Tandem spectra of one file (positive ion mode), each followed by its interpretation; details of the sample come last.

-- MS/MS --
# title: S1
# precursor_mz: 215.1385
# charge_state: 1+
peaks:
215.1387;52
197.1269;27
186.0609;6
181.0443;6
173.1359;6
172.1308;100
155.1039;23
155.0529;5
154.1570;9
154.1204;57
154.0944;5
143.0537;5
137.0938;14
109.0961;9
Likely formula C10H18N2O3 ([M+H]+, ion C10H19N2O3+). tR 150 s.
Chance of each structure for C10H18N2O3 [M+H]+: Dethiobiotin, CC1NC(=O)NC1CCCCCC(=O)O (38%); 2-[1-[(carbamoylamino)methyl]cyclohexyl]acetic acid, NC(=O)NCC1(CC(=O)O)CCCCC1 (16%); other (46%)
Peak formulas, by exact mass: 215.1387 precursor; 197.1269 C10H17N2O2+; 172.1308 C9H18NO2+; 154.1204 C9H16NO+; 137.0938 C9H13O+

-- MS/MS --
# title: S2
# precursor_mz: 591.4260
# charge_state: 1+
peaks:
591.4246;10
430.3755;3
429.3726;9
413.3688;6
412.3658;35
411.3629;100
Likely formula C35H58O7 ([M+H]+, ion C35H59O7+). tR 316 s.
Chance of each structure for C35H58O7 [M+H]+: CCC(CCC(C)C1CCC2C3C(=O)C=C4CC(OC5OC(CO)C(O)C(O)C5O)CCC4(C)C3CCC12C)C(C)C (47%); other (53%)
Peak formulas, by exact mass: 591.4246 precursor; 429.3726 C29H49O2+; 411.3629 C29H47O+

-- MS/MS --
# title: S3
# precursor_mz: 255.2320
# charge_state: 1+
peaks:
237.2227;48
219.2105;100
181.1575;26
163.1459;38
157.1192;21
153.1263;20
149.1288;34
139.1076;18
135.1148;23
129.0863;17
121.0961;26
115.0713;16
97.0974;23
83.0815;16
The ion is C16H31O2+. tR 313 s.
Peak formulas, by exact mass: 237.2227 C16H29O+; 219.2105 C16H27+; 181.1575 C12H21O+; 153.1263 C10H17O+; 135.1148 C10H15+

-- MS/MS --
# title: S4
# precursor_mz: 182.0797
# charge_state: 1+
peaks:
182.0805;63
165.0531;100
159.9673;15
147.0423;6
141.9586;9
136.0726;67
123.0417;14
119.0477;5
Tyrosine, C9H11NO3, [M+H]+, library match (level 2). SMILES C(=O)(O)C(N)Cc1ccc(O)cc1. Class: Carboxylic acids and derivatives. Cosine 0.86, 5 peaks. tR 22 s.
Peak formulas, by exact mass: 182.0805 precursor; 165.0531 C9H9O3+; 147.0423 C9H7O2+; 119.0477 C8H7O+

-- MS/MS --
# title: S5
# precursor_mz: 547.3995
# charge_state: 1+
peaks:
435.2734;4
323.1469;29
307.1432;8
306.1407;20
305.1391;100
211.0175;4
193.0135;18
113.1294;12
[M+H]+ of C33H54O6. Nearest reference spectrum Tris(2-ethylhexyl)trimellitate, C(C)C(CCCC)COC(=O)c1ccc(C(=O)OCC(CC)CCCC)c(C(=O)OCC(CC)CCCC)c1; the fit is partial, so an isomer is as likely. Belongs to Benzene and substituted derivatives. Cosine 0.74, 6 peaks. tR 432 s.
Peak formulas, by exact mass: 435.2734 C25H39O6+; 323.1469 C17H23O6+; 305.1391 C17H21O5+; 193.0135 C9H5O5+

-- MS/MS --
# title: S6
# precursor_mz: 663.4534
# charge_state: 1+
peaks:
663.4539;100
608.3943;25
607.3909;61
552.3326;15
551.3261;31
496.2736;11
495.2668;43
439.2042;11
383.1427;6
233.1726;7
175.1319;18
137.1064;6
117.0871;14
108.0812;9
Level 3: C42H63O4P | [M+H]+ | Tris(2,4-di-tert-butylphenyl)phosphate or isomer | O=P(Oc1ccc(C(C)(C)C)cc1C(C)(C)C)(Oc1ccc(C(C)(C)C)cc1C(C)(C)C)Oc1ccc(C(C)(C)C)cc1C(C)(C)C. Class: Organic acids and derivatives > Organic phosphoric acids and derivatives. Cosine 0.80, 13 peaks. tR 384 s.
Peak formulas, by exact mass: 663.4539 precursor; 607.3909 C38H56O4P+; 551.3261 C34H48O4P+; 495.2668 C30H40O4P+; 439.2042 C26H32O4P+; 383.1427 C22H24O4P+

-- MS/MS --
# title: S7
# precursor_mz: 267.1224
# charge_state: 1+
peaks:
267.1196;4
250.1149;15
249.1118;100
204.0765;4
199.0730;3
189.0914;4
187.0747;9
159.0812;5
Likely formula C14H18O5 ([M+H]+, ion C14H19O5+). tR 153 s.
Peak formulas, by exact mass: 267.1196 precursor; 249.1118 C14H17O4+; 187.0747 C12H11O2+; 159.0812 C11H11O+

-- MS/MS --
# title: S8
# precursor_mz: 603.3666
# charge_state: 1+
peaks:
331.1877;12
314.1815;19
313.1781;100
The ion is C36H52NaO6+. tR 314 s.

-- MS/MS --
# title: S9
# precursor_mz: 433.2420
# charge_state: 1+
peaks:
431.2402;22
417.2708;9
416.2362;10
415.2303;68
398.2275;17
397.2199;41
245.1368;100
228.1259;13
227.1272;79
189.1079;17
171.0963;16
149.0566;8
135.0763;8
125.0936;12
Tentative composition C21H37O9+. tR 207 s.
Peak formulas, by exact mass: 415.2303 C21H35O8+; 397.2199 C21H33O7+; 245.1368 C12H21O5+; 227.1272 C12H19O4+

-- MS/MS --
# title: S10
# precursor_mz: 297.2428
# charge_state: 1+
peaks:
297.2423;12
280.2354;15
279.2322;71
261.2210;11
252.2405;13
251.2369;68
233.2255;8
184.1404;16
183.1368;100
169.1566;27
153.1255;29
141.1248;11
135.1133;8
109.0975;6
Likely formula C18H32O3 ([M+H]+, ion C18H33O3+). tR 284 s.
Peak formulas, by exact mass: 297.2423 precursor; 279.2322 C18H31O2+; 261.2210 C18H29O+; 251.2369 C17H31O+; 233.2255 C17H29+; 183.1368 C11H19O2+; 169.1566 C11H21O+; 153.1255 C10H17O+

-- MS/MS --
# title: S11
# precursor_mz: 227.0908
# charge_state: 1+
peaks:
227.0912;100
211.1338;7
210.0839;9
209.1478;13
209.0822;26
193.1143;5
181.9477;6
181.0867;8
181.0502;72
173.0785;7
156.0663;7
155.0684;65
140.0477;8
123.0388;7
Likely formula C11H14O5 ([M+H]+, ion C11H15O5+). Likely class: Organooxygen compounds. tR 143 s.
Chance of each structure for C11H14O5 [M+H]+: COc1cc(C(=O)CCO)cc(OC)c1O (33%); 3-hydroxy-1-(2-hydroxy-4,5-dimethoxyphenyl)propan-1-one, COc1cc(O)c(C(=O)CCO)cc1OC (15%); 3-hydroxy-1-(3-hydroxy-4,5-dimethoxyphenyl)propan-1-one, COc1cc(C(=O)CCO)cc(O)c1OC (6%); 3-hydroxy-1-(2-hydroxy-4,6-dimethoxyphenyl)propan-1-one, COc1cc(O)c(C(=O)CCO)c(OC)c1 (3%); other (43%)
Peak formulas, by exact mass: 227.0912 precursor; 209.0822 C11H13O4+; 181.0867 C10H13O3+; 181.0502 C9H9O4+; 173.0785 C8H13O4+; 155.0684 C8H11O3+

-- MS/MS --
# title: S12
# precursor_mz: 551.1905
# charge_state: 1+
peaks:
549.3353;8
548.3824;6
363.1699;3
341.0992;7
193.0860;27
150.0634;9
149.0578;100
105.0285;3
Likely formula C30H30O10 ([M+H]+, ion C30H31O10+). Likely class: Benzene and substituted derivatives. tR 270 s.
Chance of each structure for C30H30O10 [M+H]+: O=C(OCCOCCOC(=O)c1ccccc1C(=O)OCCOCCOC(=O)c1ccccc1)c1ccccc1 (in silico) (22%); other (78%)
Peak formulas, by exact mass: 341.0992 C19H17O6+; 193.0860 C11H13O3+; 149.0578 C9H9O2+

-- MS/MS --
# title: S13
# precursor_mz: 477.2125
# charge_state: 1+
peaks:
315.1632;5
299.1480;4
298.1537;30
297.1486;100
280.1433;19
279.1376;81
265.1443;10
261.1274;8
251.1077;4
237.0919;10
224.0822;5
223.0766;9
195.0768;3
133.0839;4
Likely formula C25H32O9 ([M+H]+, ion C25H33O9+). tR 173 s.
Peak formulas, by exact mass: 299.1480 C15H23O6+; 297.1486 C19H21O3+; 279.1376 C19H19O2+; 265.1443 C15H21O4+; 261.1274 C19H17O+; 237.0919 C16H13O2+; 223.0766 C15H11O2+

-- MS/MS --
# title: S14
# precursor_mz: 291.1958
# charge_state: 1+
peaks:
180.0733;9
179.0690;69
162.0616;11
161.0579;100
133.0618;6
Level 2: Octinoxate | C18H26O3 | [M+H]+ | CCCCC(CC)COC(=O)C=Cc1ccc(OC)cc1. (Phenylpropanoids and polyketides > Cinnamic acids and derivatives). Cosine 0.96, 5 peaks. tR 314 s.
Peak formulas, by exact mass: 179.0690 C10H11O3+ from *OC(=O)C=Cc1ccc(OC)cc1; 161.0579 C10H9O2+ from *C(=O)C=Cc1ccc(OC)cc1

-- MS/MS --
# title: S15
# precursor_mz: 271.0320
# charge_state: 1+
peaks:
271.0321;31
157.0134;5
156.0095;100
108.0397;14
Level 2: sulfamethizole | C9H10N4O2S2 | [M+H]+ | Cc1nnc(NS(=O)(=O)c2ccc(N)cc2)s1. Class: Benzenoids / Benzene and substituted derivatives. tR 147 s.

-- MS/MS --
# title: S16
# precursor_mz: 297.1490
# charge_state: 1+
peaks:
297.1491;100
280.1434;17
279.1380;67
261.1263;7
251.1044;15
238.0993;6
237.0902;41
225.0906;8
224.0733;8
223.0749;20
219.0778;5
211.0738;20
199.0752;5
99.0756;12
The ion is C19H21O3+. May be an in-source fragment. Co-elutes with S13, which gives this ion as a fragment: possibly formed in the source. tR 172 s.
Peak formulas, by exact mass: 297.1491 precursor; 279.1380 C19H19O2+; 261.1263 C19H17O+; 251.1044 C17H15O2+; 237.0902 C16H13O2+; 225.0906 C15H13O2+; 223.0749 C15H11O2+; 219.0778 C16H11O+; 211.0738 C14H11O2+; 199.0752 C13H11O2+

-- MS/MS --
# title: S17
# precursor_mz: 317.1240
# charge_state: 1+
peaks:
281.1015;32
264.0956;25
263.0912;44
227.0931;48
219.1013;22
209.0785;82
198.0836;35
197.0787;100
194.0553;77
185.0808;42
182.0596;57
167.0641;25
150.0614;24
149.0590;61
The ion is C14H21O8+. May be an in-source fragment. tR 138 s.
Peak formulas, by exact mass: 281.1015 C14H17O6+; 263.0912 C14H15O5+; 219.1013 C13H15O3+; 209.0785 C11H13O4+; 197.0787 C10H13O4+; 185.0808 C9H13O4+; 149.0590 C9H9O2+

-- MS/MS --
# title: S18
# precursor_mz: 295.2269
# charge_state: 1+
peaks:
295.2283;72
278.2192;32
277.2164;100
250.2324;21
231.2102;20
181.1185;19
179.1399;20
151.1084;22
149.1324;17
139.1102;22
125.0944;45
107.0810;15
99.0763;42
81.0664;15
The ion is C18H31O3+. tR 246 s.
Peak formulas, by exact mass: 295.2283 precursor; 277.2164 C18H29O2+; 231.2102 C17H27+; 149.1324 C11H17+; 139.1102 C9H15O+; 125.0944 C8H13O+

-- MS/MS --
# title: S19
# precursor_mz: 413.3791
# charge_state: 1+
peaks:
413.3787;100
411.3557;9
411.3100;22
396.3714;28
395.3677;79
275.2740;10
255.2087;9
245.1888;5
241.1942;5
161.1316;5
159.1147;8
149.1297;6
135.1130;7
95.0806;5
Tentative composition C29H49O+. tR 341 s.
Peak formulas, by exact mass: 413.3787 precursor; 395.3677 C29H47+; 275.2740 C20H35+; 255.2087 C19H27+; 245.1888 C17H25O+; 241.1942 C18H25+; 161.1316 C12H17+; 159.1147 C12H15+

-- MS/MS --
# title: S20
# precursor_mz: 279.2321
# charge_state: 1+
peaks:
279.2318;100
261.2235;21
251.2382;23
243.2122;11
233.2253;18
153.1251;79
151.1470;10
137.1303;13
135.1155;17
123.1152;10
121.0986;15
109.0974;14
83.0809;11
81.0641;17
The ion is C18H31O2+. tR 285 s.
Peak formulas, by exact mass: 279.2318 precursor; 251.2382 C17H31O+; 243.2122 C18H27+; 233.2253 C17H29+; 153.1251 C10H17O+; 151.1470 C11H19+; 137.1303 C10H17+; 135.1155 C10H15+; 123.1152 C9H15+

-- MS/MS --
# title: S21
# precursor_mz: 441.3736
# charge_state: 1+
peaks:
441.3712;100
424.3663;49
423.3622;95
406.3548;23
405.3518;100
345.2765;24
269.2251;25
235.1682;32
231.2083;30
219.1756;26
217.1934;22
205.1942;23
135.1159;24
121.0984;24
The ion is C30H49O2+. tR 331 s.
Peak formulas, by exact mass: 441.3712 precursor; 423.3622 C30H47O+; 405.3518 C30H45+; 345.2765 C23H37O2+; 269.2251 C20H29+; 235.1682 C15H23O2+; 231.2083 C17H27+; 219.1756 C15H23O+; 217.1934 C16H25+; 205.1942 C15H25+; 135.1159 C10H15+

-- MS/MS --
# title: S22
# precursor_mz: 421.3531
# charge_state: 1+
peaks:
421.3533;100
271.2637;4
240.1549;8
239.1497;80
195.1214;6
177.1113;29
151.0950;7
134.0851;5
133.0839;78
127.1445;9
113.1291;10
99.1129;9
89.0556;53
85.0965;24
Likely formula C23H48O6 ([M+H]+, ion C23H49O6+). Likely class: Organooxygen compounds. tR 295 s.
Chance of each structure for C23H48O6 [M+H]+: 2-[2-[2-[2-(2-tridecoxyethoxy)ethoxy]ethoxy]ethoxy]ethanol, CCCCCCCCCCCCCOCCOCCOCCOCCOCCO (46%); CC(C)CC(C)CC(C)CC(C)COCCOCCOCCOCCOCCO (4%); CC(C)CC(C)CCCC(C)CCOCCOCCOCCOCCOCCO (3%); other (47%)
Peak formulas, by exact mass: 421.3533 precursor; 271.2637 C17H35O2+; 239.1497 C10H23O6+; 195.1214 C8H19O5+; 151.0950 C6H15O4+

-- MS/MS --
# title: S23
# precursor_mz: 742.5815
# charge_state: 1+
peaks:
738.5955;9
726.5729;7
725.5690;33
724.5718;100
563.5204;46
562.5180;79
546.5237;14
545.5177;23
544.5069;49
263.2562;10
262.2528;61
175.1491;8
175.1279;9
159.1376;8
Likely formula C42H79NO9 ([M+H]+, ion C42H80NO9+). Likely class: Sphingolipids. tR 389 s.
Peak formulas, by exact mass: 724.5718 C42H78NO8+; 563.5204 C40H67O+; 562.5180 C36H68NO3+; 546.5237 C36H68NO2+; 544.5069 C36H66NO2+; 262.2528 C18H32N+; 175.1491 C13H19+; 159.1376 C9H19O2+

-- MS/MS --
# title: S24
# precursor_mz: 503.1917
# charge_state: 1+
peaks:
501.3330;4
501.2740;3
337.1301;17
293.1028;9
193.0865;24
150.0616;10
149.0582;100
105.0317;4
Likely formula C26H30O10 ([M+H]+, ion C26H31O10+). tR 254 s.
Chance of each structure for C26H30O10 [M+H]+: O=C(CCC(=O)OCCOCCOC(=O)c1ccccc1)OCCOCCOC(=O)c1ccccc1 (in silico) (22%); other (78%)
Peak formulas, by exact mass: 337.1301 C17H21O7+; 293.1028 C15H17O6+; 193.0865 C11H13O3+; 149.0582 C9H9O2+

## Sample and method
Species: Homo sapiens
Acquired on: maXis
Sample metadata: material: skin; clinical group: healthy
Dataset: DrugMetabolism
MassIVE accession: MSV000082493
